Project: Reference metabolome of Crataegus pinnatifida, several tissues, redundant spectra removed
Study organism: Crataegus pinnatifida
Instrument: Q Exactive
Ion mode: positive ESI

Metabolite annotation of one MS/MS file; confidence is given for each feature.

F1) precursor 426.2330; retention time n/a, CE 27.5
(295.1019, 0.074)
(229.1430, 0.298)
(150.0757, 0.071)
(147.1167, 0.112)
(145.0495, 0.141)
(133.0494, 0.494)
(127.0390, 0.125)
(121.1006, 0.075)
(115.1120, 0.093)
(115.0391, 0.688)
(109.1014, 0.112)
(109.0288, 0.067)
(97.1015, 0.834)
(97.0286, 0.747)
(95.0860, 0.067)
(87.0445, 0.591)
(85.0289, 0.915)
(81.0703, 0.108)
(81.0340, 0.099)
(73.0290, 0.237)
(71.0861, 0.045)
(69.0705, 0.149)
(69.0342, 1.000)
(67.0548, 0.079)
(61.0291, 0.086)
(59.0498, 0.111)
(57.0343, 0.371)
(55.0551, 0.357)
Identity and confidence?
Likely formula C18H32O10 ([M+NH4]+, ion C18H36NO10+). (p = 0.97).
Assigned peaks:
  55.0551 = C4H7+
  57.0343 = C3H5O+
  59.0498 = C3H7O+
  61.0291 = C2H5O2+
  67.0548 = C5H7+
  69.0342 = C4H5O+
  69.0705 = C5H9+
  71.0861 = C5H11+
  73.0290 = C3H5O2+
  81.0340 = C5H5O+
  81.0703 = C6H9+
  85.0289 = C4H5O2+
  87.0445 = C4H7O2+
  95.0860 = C7H11+
  97.0286 = C5H5O2+
  97.1015 = C7H13+
  109.0288 = C6H5O2+
  109.1014 = C8H13+
  115.0391 = C5H7O3+
  115.1120 = C7H15O+
  121.1006 = C9H13+
  127.0390 = C6H7O3+
  133.0494 = C5H9O4+
  145.0495 = C6H9O4+
  147.1167 = C11H15+
  150.0757 = C5H12NO4+
  229.1430 = C12H21O4+
  295.1019 = C11H19O9+
Possible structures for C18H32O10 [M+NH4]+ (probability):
  10% CCCC=CCCOC1OC(COC2OCC(O)C(O)C2O)C(O)C(O)C1O (in silico)
  3% C=CC(CCCC)OC1OC(COC2OCC(O)C(O)C2O)C(O)C(O)C1O (in silico)
  87% not listed

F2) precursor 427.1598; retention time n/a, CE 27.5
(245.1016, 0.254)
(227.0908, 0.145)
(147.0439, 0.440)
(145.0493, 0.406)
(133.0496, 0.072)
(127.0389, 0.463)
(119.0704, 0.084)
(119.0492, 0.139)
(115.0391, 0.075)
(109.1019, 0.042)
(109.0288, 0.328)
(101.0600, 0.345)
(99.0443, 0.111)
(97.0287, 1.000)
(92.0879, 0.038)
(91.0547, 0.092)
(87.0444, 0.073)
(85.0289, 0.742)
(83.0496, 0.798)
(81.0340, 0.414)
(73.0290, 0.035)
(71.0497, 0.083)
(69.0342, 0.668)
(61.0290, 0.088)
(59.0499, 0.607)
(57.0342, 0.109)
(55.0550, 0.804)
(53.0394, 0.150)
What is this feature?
Likely formula C20H26O10 ([M+H]+, ion C20H27O10+). (p = 0.98).
Assigned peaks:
  53.0394 = C4H5+
  55.0550 = C4H7+
  57.0342 = C3H5O+
  59.0499 = C3H7O+
  61.0290 = C2H5O2+
  69.0342 = C4H5O+
  71.0497 = C4H7O+
  81.0340 = C5H5O+
  83.0496 = C5H7O+
  85.0289 = C4H5O2+
  87.0444 = C4H7O2+
  91.0547 = C7H7+
  97.0287 = C5H5O2+
  99.0443 = C5H7O2+
  101.0600 = C5H9O2+
  109.0288 = C6H5O2+
  109.1019 = C8H13+
  115.0391 = C5H7O3+
  119.0492 = C8H7O+
  119.0704 = C5H11O3+
  127.0389 = C6H7O3+
  133.0496 = C5H9O4+
  145.0493 = C6H9O4+
  147.0439 = C9H7O2+
  227.0908 = C11H15O5+
  245.1016 = C11H17O6+
Possible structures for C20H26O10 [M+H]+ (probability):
  11% CC(C)(O)CC(=O)OCC1OC(Oc2ccc(C=CC(=O)O)cc2)C(O)C(O)C1O (in silico)
  89% not listed

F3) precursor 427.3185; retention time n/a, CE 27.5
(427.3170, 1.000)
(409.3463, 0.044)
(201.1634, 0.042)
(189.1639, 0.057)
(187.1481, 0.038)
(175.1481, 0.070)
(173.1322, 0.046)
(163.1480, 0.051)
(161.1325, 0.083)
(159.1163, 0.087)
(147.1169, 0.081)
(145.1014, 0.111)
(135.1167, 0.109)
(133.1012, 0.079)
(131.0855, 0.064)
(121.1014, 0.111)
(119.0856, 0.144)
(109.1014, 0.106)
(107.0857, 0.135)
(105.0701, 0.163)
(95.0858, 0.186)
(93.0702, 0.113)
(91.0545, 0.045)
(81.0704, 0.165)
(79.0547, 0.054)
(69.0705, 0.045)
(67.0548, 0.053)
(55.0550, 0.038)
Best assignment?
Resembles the [M+H-H2O]+ spectrum of Asiatic Acid (CC1CCC2(C(=O)O)CCC3(C)C(=CCC4C5(C)CC(O)C(O)C(C)(CO)C5CCC43C)C2C1C, m/z 471.3469); the precursor differs by -C2H4O. Ion formula C28H43O3+. The scaffold is a hypothesis.
Assigned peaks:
  55.0550 = C4H7+
  67.0548 = C5H7+
  69.0705 = C5H9+
  79.0547 = C6H7+
  81.0704 = C6H9+
  91.0545 = C7H7+
  93.0702 = C7H9+
  95.0858 = C7H11+
  105.0701 = C8H9+
  107.0857 = C8H11+
  109.1014 = C8H13+
  119.0856 = C9H11+
  121.1014 = C9H13+
  131.0855 = C10H11+
  133.1012 = C10H13+
  135.1167 = C10H15+
  145.1014 = C11H13+
  147.1169 = C11H15+
  159.1163 = C12H15+
  161.1325 = C12H17+
  163.1480 = C12H19+
  173.1322 = C13H17+
  175.1481 = C13H19+
  187.1481 = C14H19+
  189.1639 = C14H21+
  201.1634 = C15H21+
  427.3170 = C28H43O3+ precursor

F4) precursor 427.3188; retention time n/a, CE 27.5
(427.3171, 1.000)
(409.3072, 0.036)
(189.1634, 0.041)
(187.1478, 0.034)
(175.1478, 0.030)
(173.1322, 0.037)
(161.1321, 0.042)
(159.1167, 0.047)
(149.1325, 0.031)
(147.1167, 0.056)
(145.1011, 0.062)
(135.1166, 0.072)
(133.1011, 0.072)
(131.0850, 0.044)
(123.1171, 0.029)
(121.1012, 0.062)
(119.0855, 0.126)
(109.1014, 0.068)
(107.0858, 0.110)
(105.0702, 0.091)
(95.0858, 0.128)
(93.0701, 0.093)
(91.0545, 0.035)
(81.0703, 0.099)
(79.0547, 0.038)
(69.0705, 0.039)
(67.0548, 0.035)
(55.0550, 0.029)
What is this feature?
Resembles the [M+H-H2O]+ spectrum of enoxolone (CC1(C(=O)O)CCC2(C)CCC3(C)C(=CC(=O)C4C5(C)CCC(O)C(C)(C)C5CCC43C)C2C1, m/z 453.3363); the precursor differs by -C2H2. Ion formula C28H43O3+. The formula is firmer than the structure.
Assigned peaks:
  55.0550 = C4H7+
  67.0548 = C5H7+
  69.0705 = C5H9+
  79.0547 = C6H7+
  81.0703 = C6H9+
  91.0545 = C7H7+
  93.0701 = C7H9+
  95.0858 = C7H11+
  105.0702 = C8H9+
  107.0858 = C8H11+
  109.1014 = C8H13+
  119.0855 = C9H11+
  121.1012 = C9H13+
  123.1171 = C9H15+
  131.0850 = C10H11+
  133.1011 = C10H13+
  135.1166 = C10H15+
  145.1011 = C11H13+
  147.1167 = C11H15+
  149.1325 = C11H17+
  159.1167 = C12H15+
  161.1321 = C12H17+
  173.1322 = C13H17+
  175.1478 = C13H19+
  187.1478 = C14H19+
  189.1634 = C14H21+
  427.3171 = C28H43O3+ precursor

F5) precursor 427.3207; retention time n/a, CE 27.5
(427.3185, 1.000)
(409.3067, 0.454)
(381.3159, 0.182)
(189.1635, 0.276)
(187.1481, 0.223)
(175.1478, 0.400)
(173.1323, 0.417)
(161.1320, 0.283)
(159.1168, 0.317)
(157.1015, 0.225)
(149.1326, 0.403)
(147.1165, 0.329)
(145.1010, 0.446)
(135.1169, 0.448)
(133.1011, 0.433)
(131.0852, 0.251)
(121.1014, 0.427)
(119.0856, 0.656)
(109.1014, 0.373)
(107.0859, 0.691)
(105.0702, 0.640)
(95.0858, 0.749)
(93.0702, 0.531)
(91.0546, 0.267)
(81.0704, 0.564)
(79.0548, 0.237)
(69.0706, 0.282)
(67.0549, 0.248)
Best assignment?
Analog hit: enoxolone | CC1(C(=O)O)CCC2(C)CCC3(C)C(=CC(=O)C4C5(C)CCC(O)C(C)(C)C5CCC43C)C2C1 | [M+H-H2O]+ | delta -26.0157 | -C2H2. Ion formula C28H43O3+.
Assigned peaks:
  67.0549 = C5H7+
  69.0706 = C5H9+
  79.0548 = C6H7+
  81.0704 = C6H9+
  91.0546 = C7H7+
  93.0702 = C7H9+
  95.0858 = C7H11+
  105.0702 = C8H9+
  107.0859 = C8H11+
  109.1014 = C8H13+
  119.0856 = C9H11+
  121.1014 = C9H13+
  131.0852 = C10H11+
  133.1011 = C10H13+
  135.1169 = C10H15+
  145.1010 = C11H13+
  147.1165 = C11H15+
  149.1326 = C11H17+
  157.1015 = C12H13+
  159.1168 = C12H15+
  161.1320 = C12H17+
  173.1323 = C13H17+
  175.1478 = C13H19+
  187.1481 = C14H19+
  189.1635 = C14H21+
  381.3159 = C27H41O+
  427.3185 = C28H43O3+ precursor

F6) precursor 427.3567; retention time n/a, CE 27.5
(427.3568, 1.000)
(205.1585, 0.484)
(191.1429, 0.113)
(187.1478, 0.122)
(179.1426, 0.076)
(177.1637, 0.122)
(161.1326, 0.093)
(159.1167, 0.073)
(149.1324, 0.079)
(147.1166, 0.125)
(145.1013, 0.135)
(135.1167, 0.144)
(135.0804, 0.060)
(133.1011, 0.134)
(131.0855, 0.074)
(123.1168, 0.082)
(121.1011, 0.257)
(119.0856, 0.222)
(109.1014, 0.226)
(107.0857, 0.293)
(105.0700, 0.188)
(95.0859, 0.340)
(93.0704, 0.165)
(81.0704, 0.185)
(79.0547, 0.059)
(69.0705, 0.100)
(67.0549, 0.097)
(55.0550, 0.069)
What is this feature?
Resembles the [M+H-2H2O]+ spectrum of Protopanaxadiol (CC(C)=CCCC(C)(O)C1CCC2(C)C1C(O)CC1C3(C)CCC(O)C(C)(C)C3CCC12C, m/z 425.3778); the precursor differs by +O -CH2. That gives C29H47O2+. The formula is firmer than the structure.
Assigned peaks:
  55.0550 = C4H7+
  67.0549 = C5H7+
  69.0705 = C5H9+
  79.0547 = C6H7+
  81.0704 = C6H9+
  93.0704 = C7H9+
  95.0859 = C7H11+
  105.0700 = C8H9+
  107.0857 = C8H11+
  109.1014 = C8H13+
  119.0856 = C9H11+
  121.1011 = C9H13+
  123.1168 = C9H15+
  131.0855 = C10H11+
  133.1011 = C10H13+
  135.0804 = C9H11O+
  135.1167 = C10H15+
  145.1013 = C11H13+
  147.1166 = C11H15+
  149.1324 = C11H17+
  159.1167 = C12H15+
  161.1326 = C12H17+
  177.1637 = C13H21+
  179.1426 = C12H19O+
  187.1478 = C14H19+
  191.1429 = C13H19O+
  205.1585 = C14H21O+
  427.3568 = C29H47O2+ precursor

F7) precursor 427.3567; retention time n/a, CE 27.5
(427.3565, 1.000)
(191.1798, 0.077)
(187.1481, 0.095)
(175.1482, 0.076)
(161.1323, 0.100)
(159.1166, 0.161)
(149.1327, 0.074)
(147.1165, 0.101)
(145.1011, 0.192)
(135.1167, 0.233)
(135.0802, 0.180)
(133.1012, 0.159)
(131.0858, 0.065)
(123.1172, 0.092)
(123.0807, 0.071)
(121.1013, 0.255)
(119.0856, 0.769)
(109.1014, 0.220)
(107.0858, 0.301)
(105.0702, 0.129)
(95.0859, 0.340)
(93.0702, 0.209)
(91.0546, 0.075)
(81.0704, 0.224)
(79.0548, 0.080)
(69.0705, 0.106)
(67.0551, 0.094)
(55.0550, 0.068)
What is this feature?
Level 3: related to the [M+H-2H2O]+ ion of Protopanaxadiol, CC(C)=CCCC(C)(O)C1CCC2(C)C1C(O)CC1C3(C)CCC(O)C(C)(C)C3CCC12C, with +O -CH2 (+1.9793 Da). That gives C29H47O2+. Treat the relationship as a lead only.
Assigned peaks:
  55.0550 = C4H7+
  67.0551 = C5H7+
  69.0705 = C5H9+
  79.0548 = C6H7+
  81.0704 = C6H9+
  91.0546 = C7H7+
  93.0702 = C7H9+
  95.0859 = C7H11+
  105.0702 = C8H9+
  107.0858 = C8H11+
  109.1014 = C8H13+
  119.0856 = C9H11+
  121.1013 = C9H13+
  123.0807 = C8H11O+
  123.1172 = C9H15+
  131.0858 = C10H11+
  133.1012 = C10H13+
  135.0802 = C9H11O+
  135.1167 = C10H15+
  145.1011 = C11H13+
  147.1165 = C11H15+
  149.1327 = C11H17+
  159.1166 = C12H15+
  161.1323 = C12H17+
  175.1482 = C13H19+
  187.1481 = C14H19+
  427.3565 = C29H47O2+ precursor

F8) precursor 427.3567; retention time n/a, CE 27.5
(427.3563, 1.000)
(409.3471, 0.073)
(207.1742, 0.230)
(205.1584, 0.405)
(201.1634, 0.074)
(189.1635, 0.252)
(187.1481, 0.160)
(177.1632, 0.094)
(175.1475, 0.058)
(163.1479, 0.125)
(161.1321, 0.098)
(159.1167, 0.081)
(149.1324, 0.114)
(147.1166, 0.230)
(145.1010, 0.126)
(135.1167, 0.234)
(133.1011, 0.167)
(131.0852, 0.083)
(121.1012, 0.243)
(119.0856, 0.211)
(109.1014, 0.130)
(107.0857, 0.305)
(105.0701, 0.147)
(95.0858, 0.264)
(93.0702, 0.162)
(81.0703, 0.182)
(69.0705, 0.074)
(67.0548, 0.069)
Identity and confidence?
Level 3: related to the [M+H]+ ion of a known compound, CC(=CCCC(C)C1CCC2(C)C3=CCC4C(C)(C)C(=O)CCC4(C)C3CCC12C)C(=O)O, with -CO (-27.9949 Da). Likely C29H46O2, observed as [M+H]+. The formula is firmer than the structure.
Assigned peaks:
  67.0548 = C5H7+
  69.0705 = C5H9+
  81.0703 = C6H9+
  93.0702 = C7H9+
  95.0858 = C7H11+
  105.0701 = C8H9+
  107.0857 = C8H11+
  109.1014 = C8H13+
  119.0856 = C9H11+
  121.1012 = C9H13+
  131.0852 = C10H11+
  133.1011 = C10H13+
  135.1167 = C10H15+
  145.1010 = C11H13+
  147.1166 = C11H15+
  149.1324 = C11H17+
  159.1167 = C12H15+
  161.1321 = C12H17+
  163.1479 = C12H19+
  175.1475 = C13H19+
  177.1632 = C13H21+
  187.1481 = C14H19+
  189.1635 = C14H21+
  201.1634 = C15H21+
  205.1584 = C14H21O+
  207.1742 = C14H23O+
  409.3471 = C29H45O+
  427.3563 = C29H47O2+ precursor

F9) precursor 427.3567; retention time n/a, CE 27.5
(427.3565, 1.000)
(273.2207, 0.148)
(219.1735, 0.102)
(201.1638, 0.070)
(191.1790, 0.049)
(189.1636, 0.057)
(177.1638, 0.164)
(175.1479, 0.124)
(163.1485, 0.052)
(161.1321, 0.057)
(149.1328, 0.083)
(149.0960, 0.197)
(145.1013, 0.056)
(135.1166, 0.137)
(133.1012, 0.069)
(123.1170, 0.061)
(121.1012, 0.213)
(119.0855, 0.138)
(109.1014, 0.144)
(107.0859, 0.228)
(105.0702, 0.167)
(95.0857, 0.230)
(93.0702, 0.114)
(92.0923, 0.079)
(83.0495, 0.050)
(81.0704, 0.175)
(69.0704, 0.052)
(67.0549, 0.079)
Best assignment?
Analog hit: enoxolone | CC1(C(=O)O)CCC2(C)CCC3(C)C(=CC(=O)C4C5(C)CCC(O)C(C)(C)C5CCC43C)C2C1 | [M+H]+ | delta -43.9898 | -CO2. So [M+H]+ of C29H46O2. Probably a carboxyl group missing; the site is not known. Treat the relationship as a lead only.
Assigned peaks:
  67.0549 = C5H7+
  69.0704 = C5H9+
  81.0704 = C6H9+
  83.0495 = C5H7O+
  93.0702 = C7H9+
  95.0857 = C7H11+
  105.0702 = C8H9+
  107.0859 = C8H11+
  109.1014 = C8H13+
  119.0855 = C9H11+
  121.1012 = C9H13+
  123.1170 = C9H15+
  133.1012 = C10H13+
  135.1166 = C10H15+
  145.1013 = C11H13+
  149.0960 = C10H13O+
  149.1328 = C11H17+
  161.1321 = C12H17+
  163.1485 = C12H19+
  175.1479 = C13H19+
  177.1638 = C13H21+
  189.1636 = C14H21+
  191.1790 = C14H23+
  273.2207 = C19H29O+
  427.3565 = C29H47O2+ precursor

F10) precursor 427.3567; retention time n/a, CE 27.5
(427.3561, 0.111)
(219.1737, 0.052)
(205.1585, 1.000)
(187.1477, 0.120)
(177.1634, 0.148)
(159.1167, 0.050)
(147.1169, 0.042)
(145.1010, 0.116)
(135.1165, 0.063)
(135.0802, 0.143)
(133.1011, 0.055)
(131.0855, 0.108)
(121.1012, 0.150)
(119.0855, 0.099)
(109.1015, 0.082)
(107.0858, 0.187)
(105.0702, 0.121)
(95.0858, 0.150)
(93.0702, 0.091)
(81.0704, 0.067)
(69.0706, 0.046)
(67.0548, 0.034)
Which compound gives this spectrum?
Composition C29H47O2+; not identified further. Class: Prenol lipids. (p = 1.00).
Assigned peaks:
  69.0706 = C5H9+
  81.0704 = C6H9+
  93.0702 = C7H9+
  95.0858 = C7H11+
  105.0702 = C8H9+
  107.0858 = C8H11+
  109.1015 = C8H13+
  119.0855 = C9H11+
  121.1012 = C9H13+
  131.0855 = C10H11+
  133.1011 = C10H13+
  135.0802 = C9H11O+
  135.1165 = C10H15+
  145.1010 = C11H13+
  147.1169 = C11H15+
  159.1167 = C12H15+
  177.1634 = C13H21+
  187.1477 = C14H19+
  205.1585 = C14H21O+
  219.1737 = C15H23O+
  427.3561 = C29H47O2+ precursor

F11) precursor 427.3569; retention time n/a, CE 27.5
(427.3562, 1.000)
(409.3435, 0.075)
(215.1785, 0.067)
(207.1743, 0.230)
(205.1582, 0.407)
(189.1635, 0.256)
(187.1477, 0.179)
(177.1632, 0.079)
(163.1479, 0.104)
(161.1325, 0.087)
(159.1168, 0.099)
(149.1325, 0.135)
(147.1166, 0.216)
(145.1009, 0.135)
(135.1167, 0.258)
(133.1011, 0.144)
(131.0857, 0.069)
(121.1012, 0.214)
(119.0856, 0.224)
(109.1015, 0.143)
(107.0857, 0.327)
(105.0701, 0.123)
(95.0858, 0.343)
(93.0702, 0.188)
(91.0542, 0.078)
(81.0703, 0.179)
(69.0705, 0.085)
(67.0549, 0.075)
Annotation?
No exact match. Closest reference: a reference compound, CC(=CCCC(C)C1CCC2(C)C3=CCC4C(C)(C)C(=O)CCC4(C)C3CCC12C)C(=O)O ([M+H]+ 455.3520), shifted by -27.9949 (-CO). That gives C29H46O2 ([M+H]+). Treat the relationship as a lead only.
Assigned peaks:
  67.0549 = C5H7+
  69.0705 = C5H9+
  81.0703 = C6H9+
  91.0542 = C7H7+
  93.0702 = C7H9+
  95.0858 = C7H11+
  105.0701 = C8H9+
  107.0857 = C8H11+
  109.1015 = C8H13+
  119.0856 = C9H11+
  121.1012 = C9H13+
  131.0857 = C10H11+
  133.1011 = C10H13+
  135.1167 = C10H15+
  145.1009 = C11H13+
  147.1166 = C11H15+
  149.1325 = C11H17+
  159.1168 = C12H15+
  161.1325 = C12H17+
  163.1479 = C12H19+
  177.1632 = C13H21+
  187.1477 = C14H19+
  189.1635 = C14H21+
  205.1582 = C14H21O+
  207.1743 = C14H23O+
  427.3562 = C29H47O2+ precursor

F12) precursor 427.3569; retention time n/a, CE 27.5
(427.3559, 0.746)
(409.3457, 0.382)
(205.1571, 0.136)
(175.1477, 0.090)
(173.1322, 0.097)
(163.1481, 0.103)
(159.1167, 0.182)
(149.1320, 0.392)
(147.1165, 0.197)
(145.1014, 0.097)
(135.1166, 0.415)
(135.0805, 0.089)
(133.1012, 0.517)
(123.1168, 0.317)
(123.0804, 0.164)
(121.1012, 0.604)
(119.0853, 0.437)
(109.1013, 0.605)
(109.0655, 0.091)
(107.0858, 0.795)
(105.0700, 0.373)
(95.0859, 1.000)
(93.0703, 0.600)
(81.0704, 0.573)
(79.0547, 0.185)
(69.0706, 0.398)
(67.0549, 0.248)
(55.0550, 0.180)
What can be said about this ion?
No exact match. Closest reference: Dipterocarpol, CC(C)=CCCC(C)(O)C1CCC2(C)C1CCC1C3(C)CCC(=O)C(C)(C)C3CCC12C ([M+H-H2O]+ 425.3778), shifted by +1.9793 (+O -CH2). That gives C29H47O2+.
Assigned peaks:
  55.0550 = C4H7+
  67.0549 = C5H7+
  69.0706 = C5H9+
  79.0547 = C6H7+
  81.0704 = C6H9+
  93.0703 = C7H9+
  95.0859 = C7H11+
  105.0700 = C8H9+
  107.0858 = C8H11+
  109.0655 = C7H9O+
  109.1013 = C8H13+
  119.0853 = C9H11+
  121.1012 = C9H13+
  123.0804 = C8H11O+
  123.1168 = C9H15+
  133.1012 = C10H13+
  135.0805 = C9H11O+
  135.1166 = C10H15+
  145.1014 = C11H13+
  147.1165 = C11H15+
  149.1320 = C11H17+
  159.1167 = C12H15+
  163.1481 = C12H19+
  173.1322 = C13H17+
  175.1477 = C13H19+
  409.3457 = C29H45O+
  427.3559 = C29H47O2+ precursor

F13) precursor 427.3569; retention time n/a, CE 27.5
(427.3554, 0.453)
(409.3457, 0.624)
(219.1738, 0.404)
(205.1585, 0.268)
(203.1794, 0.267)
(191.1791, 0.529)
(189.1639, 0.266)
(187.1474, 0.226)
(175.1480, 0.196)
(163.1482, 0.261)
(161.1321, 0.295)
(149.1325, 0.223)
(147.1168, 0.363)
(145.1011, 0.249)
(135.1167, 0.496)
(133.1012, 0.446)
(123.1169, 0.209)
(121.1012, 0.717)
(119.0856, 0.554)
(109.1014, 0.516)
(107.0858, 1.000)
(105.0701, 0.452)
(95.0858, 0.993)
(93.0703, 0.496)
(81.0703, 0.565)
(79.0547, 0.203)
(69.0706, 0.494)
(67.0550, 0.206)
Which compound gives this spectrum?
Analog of Allobetulin (CC1(C)CCC23CCC4(C)C(CCC5C6(C)CCC(O)C(C)(C)C6CCC54C)C2C1OC3); mass difference -16.0313, -CH4. Ion C29H47O2+, neutral C29H46O2.
Assigned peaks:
  67.0550 = C5H7+
  69.0706 = C5H9+
  79.0547 = C6H7+
  81.0703 = C6H9+
  93.0703 = C7H9+
  95.0858 = C7H11+
  105.0701 = C8H9+
  107.0858 = C8H11+
  109.1014 = C8H13+
  119.0856 = C9H11+
  121.1012 = C9H13+
  123.1169 = C9H15+
  133.1012 = C10H13+
  135.1167 = C10H15+
  145.1011 = C11H13+
  147.1168 = C11H15+
  149.1325 = C11H17+
  161.1321 = C12H17+
  163.1482 = C12H19+
  175.1480 = C13H19+
  187.1474 = C14H19+
  189.1639 = C14H21+
  191.1791 = C14H23+
  203.1794 = C15H23+
  205.1585 = C14H21O+
  219.1738 = C15H23O+
  409.3457 = C29H45O+
  427.3554 = C29H47O2+ precursor

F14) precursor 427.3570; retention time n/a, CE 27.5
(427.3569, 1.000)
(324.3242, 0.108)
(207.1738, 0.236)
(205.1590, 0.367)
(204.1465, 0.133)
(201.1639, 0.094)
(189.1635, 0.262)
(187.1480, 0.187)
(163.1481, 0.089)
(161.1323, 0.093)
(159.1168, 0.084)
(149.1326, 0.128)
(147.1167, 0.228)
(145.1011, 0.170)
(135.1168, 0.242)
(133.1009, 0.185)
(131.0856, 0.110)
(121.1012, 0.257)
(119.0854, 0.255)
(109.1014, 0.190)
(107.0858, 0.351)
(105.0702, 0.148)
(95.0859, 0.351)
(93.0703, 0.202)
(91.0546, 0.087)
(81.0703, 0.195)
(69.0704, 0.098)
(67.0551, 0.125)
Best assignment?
Composition C29H47O2+; not identified further. (p = 1.00).
Assigned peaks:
  67.0551 = C5H7+
  69.0704 = C5H9+
  81.0703 = C6H9+
  91.0546 = C7H7+
  93.0703 = C7H9+
  95.0859 = C7H11+
  105.0702 = C8H9+
  107.0858 = C8H11+
  109.1014 = C8H13+
  119.0854 = C9H11+
  121.1012 = C9H13+
  131.0856 = C10H11+
  133.1009 = C10H13+
  135.1168 = C10H15+
  145.1011 = C11H13+
  147.1167 = C11H15+
  149.1326 = C11H17+
  159.1168 = C12H15+
  161.1323 = C12H17+
  163.1481 = C12H19+
  187.1480 = C14H19+
  189.1635 = C14H21+
  201.1639 = C15H21+
  205.1590 = C14H21O+
  207.1738 = C14H23O+
  427.3569 = C29H47O2+ precursor

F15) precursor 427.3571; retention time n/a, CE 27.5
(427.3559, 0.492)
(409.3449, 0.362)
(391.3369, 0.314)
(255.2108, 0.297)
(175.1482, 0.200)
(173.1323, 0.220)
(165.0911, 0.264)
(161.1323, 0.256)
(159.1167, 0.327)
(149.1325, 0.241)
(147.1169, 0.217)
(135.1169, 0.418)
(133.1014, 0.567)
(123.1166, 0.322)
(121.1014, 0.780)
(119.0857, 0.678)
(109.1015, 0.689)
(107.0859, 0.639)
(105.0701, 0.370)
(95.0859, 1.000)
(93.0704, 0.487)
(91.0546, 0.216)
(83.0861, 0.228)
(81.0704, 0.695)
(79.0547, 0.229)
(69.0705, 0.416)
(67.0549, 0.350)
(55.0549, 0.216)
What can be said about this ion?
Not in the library, but it fragments like Dipterocarpol (CC(C)=CCCC(C)(O)C1CCC2(C)C1CCC1C3(C)CCC(=O)C(C)(C)C3CCC12C) offset by -16.0313 = -CH4. Ion C29H47O2+, neutral C29H46O2.
Assigned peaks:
  55.0549 = C4H7+
  67.0549 = C5H7+
  69.0705 = C5H9+
  79.0547 = C6H7+
  81.0704 = C6H9+
  83.0861 = C6H11+
  91.0546 = C7H7+
  93.0704 = C7H9+
  95.0859 = C7H11+
  105.0701 = C8H9+
  107.0859 = C8H11+
  109.1015 = C8H13+
  119.0857 = C9H11+
  121.1014 = C9H13+
  123.1166 = C9H15+
  133.1014 = C10H13+
  135.1169 = C10H15+
  147.1169 = C11H15+
  149.1325 = C11H17+
  159.1167 = C12H15+
  161.1323 = C12H17+
  173.1323 = C13H17+
  175.1482 = C13H19+
  391.3369 = C29H43+
  427.3559 = C29H47O2+ precursor

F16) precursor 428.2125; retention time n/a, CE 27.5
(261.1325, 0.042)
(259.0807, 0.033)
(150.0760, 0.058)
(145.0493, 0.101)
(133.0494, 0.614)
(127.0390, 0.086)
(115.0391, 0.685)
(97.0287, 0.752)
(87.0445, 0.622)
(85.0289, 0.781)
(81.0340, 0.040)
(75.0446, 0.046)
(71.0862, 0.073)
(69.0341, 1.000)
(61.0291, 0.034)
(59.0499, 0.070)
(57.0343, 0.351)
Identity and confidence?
Likely formula C17H30O11 ([M+NH4]+, ion C17H34NO11+). (p = 0.96).
Assigned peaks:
  57.0343 = C3H5O+
  59.0499 = C3H7O+
  69.0341 = C4H5O+
  71.0862 = C5H11+
  75.0446 = C3H7O2+
  81.0340 = C5H5O+
  85.0289 = C4H5O2+
  87.0445 = C4H7O2+
  97.0287 = C5H5O2+
  115.0391 = C5H7O3+
  127.0390 = C6H7O3+
  133.0494 = C5H9O4+
  145.0493 = C6H9O4+
  150.0760 = C5H12NO4+
  261.1325 = C12H21O6+

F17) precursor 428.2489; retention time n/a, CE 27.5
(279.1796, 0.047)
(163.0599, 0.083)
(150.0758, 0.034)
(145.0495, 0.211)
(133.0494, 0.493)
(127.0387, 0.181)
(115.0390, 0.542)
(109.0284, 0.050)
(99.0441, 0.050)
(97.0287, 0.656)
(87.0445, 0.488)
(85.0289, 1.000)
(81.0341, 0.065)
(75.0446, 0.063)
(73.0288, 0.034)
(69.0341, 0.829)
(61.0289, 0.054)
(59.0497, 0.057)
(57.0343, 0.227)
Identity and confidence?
Likely formula C18H34O10 ([M+NH4]+, ion C18H38NO10+). (p = 0.94).
Assigned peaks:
  57.0343 = C3H5O+
  59.0497 = C3H7O+
  61.0289 = C2H5O2+
  69.0341 = C4H5O+
  75.0446 = C3H7O2+
  81.0341 = C5H5O+
  85.0289 = C4H5O2+
  87.0445 = C4H7O2+
  97.0287 = C5H5O2+
  99.0441 = C5H7O2+
  109.0284 = C6H5O2+
  115.0390 = C5H7O3+
  127.0387 = C6H7O3+
  133.0494 = C5H9O4+
  145.0495 = C6H9O4+
  163.0599 = C6H11O5+
  279.1796 = C13H27O6+

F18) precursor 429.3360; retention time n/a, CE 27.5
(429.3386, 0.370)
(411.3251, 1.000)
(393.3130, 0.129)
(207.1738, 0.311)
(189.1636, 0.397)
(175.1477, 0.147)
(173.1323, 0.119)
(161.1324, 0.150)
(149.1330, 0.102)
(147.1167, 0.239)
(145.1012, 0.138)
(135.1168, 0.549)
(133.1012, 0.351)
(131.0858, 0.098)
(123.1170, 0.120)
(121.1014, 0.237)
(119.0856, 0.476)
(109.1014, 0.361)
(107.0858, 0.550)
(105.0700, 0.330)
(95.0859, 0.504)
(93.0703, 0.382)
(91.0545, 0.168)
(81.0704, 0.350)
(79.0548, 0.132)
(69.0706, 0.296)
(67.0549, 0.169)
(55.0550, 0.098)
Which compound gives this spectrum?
Composition C28H45O3+; not identified further. (p = 1.00).
Assigned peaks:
  55.0550 = C4H7+
  67.0549 = C5H7+
  69.0706 = C5H9+
  79.0548 = C6H7+
  81.0704 = C6H9+
  91.0545 = C7H7+
  93.0703 = C7H9+
  95.0859 = C7H11+
  105.0700 = C8H9+
  107.0858 = C8H11+
  109.1014 = C8H13+
  119.0856 = C9H11+
  121.1014 = C9H13+
  123.1170 = C9H15+
  131.0858 = C10H11+
  133.1012 = C10H13+
  135.1168 = C10H15+
  145.1012 = C11H13+
  147.1167 = C11H15+
  149.1330 = C11H17+
  161.1324 = C12H17+
  173.1323 = C13H17+
  175.1477 = C13H19+
  189.1636 = C14H21+
  207.1738 = C14H23O+
  411.3251 = C28H43O2+
  429.3386 = C28H45O3+ precursor

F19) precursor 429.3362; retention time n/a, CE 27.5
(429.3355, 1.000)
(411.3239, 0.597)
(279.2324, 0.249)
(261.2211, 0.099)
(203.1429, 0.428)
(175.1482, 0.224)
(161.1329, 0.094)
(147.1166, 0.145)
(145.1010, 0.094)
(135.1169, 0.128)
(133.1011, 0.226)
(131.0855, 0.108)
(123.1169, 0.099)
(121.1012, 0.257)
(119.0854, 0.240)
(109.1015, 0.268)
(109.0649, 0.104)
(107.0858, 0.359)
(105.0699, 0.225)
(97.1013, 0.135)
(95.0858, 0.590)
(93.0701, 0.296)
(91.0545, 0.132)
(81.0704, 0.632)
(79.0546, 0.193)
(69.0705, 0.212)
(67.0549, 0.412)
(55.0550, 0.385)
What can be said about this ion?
Composition C28H45O3+; not identified further. (p = 1.00).
Assigned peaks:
  55.0550 = C4H7+
  67.0549 = C5H7+
  69.0705 = C5H9+
  79.0546 = C6H7+
  81.0704 = C6H9+
  91.0545 = C7H7+
  93.0701 = C7H9+
  95.0858 = C7H11+
  97.1013 = C7H13+
  105.0699 = C8H9+
  107.0858 = C8H11+
  109.0649 = C7H9O+
  109.1015 = C8H13+
  119.0854 = C9H11+
  121.1012 = C9H13+
  123.1169 = C9H15+
  131.0855 = C10H11+
  133.1011 = C10H13+
  135.1169 = C10H15+
  145.1010 = C11H13+
  147.1166 = C11H15+
  161.1329 = C12H17+
  175.1482 = C13H19+
  203.1429 = C14H19O+
  261.2211 = C18H29O+
  279.2324 = C18H31O2+
  429.3355 = C28H45O3+ precursor

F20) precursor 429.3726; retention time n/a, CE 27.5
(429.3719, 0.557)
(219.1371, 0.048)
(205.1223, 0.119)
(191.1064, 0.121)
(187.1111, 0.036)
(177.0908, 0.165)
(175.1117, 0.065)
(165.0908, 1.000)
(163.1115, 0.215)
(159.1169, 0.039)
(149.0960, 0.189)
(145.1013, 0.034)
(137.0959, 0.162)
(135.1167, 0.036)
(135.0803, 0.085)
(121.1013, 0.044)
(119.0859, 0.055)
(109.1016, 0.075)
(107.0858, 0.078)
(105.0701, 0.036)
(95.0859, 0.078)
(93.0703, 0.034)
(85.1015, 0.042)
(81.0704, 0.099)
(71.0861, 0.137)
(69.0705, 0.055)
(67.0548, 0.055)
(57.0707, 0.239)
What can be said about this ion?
Composition C29H49O2+; not identified further. (p = 0.98).
Assigned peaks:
  57.0707 = C4H9+
  67.0548 = C5H7+
  69.0705 = C5H9+
  71.0861 = C5H11+
  81.0704 = C6H9+
  85.1015 = C6H13+
  95.0859 = C7H11+
  107.0858 = C8H11+
  109.1016 = C8H13+
  119.0859 = C9H11+
  121.1013 = C9H13+
  135.0803 = C9H11O+
  137.0959 = C9H13O+
  149.0960 = C10H13O+
  163.1115 = C11H15O+
  165.0908 = C10H13O2+
  175.1117 = C12H15O+
  177.0908 = C11H13O2+
  191.1064 = C12H15O2+
  205.1223 = C13H17O2+
  429.3719 = C29H49O2+ precursor
Possible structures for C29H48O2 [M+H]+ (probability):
  26% Cc1c(C)c2c(c(C)c1O)CCC(C)(C=CCC(C)CCCC(C)CCCC(C)C)O2
  74% not listed

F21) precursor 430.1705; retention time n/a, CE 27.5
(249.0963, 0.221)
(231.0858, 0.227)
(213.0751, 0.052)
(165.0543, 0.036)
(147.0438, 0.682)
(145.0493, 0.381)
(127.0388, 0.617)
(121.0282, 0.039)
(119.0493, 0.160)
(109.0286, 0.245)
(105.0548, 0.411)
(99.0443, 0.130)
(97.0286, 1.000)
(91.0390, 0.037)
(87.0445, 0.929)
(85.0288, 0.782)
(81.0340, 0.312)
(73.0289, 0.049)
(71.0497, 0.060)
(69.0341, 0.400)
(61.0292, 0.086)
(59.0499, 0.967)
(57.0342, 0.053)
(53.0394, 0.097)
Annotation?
Likely formula C19H24O10 ([M+NH4]+, ion C19H28NO10+). (p = 1.00).
Assigned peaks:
  53.0394 = C4H5+
  57.0342 = C3H5O+
  59.0499 = C3H7O+
  61.0292 = C2H5O2+
  69.0341 = C4H5O+
  71.0497 = C4H7O+
  73.0289 = C3H5O2+
  81.0340 = C5H5O+
  85.0288 = C4H5O2+
  87.0445 = C4H7O2+
  97.0286 = C5H5O2+
  99.0443 = C5H7O2+
  105.0548 = C4H9O3+
  109.0286 = C6H5O2+
  119.0493 = C8H7O+
  127.0388 = C6H7O3+
  145.0493 = C6H9O4+
  147.0438 = C9H7O2+
  213.0751 = C10H13O5+
  231.0858 = C10H15O6+
  249.0963 = C10H17O7+

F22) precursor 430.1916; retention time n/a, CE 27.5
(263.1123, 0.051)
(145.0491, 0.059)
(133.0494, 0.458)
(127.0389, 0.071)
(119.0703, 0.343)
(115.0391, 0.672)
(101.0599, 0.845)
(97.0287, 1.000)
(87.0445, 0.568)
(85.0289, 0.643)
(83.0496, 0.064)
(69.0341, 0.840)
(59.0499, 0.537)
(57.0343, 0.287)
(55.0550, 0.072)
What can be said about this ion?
Likely formula C16H28O12 ([M+NH4]+, ion C16H32NO12+). Class: Fatty Acyls. (p = 0.99).
Assigned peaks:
  55.0550 = C4H7+
  57.0343 = C3H5O+
  59.0499 = C3H7O+
  69.0341 = C4H5O+
  83.0496 = C5H7O+
  85.0289 = C4H5O2+
  87.0445 = C4H7O2+
  97.0287 = C5H5O2+
  101.0599 = C5H9O2+
  115.0391 = C5H7O3+
  119.0703 = C5H11O3+
  127.0389 = C6H7O3+
  133.0494 = C5H9O4+
  145.0491 = C6H9O4+
  263.1123 = C11H19O7+
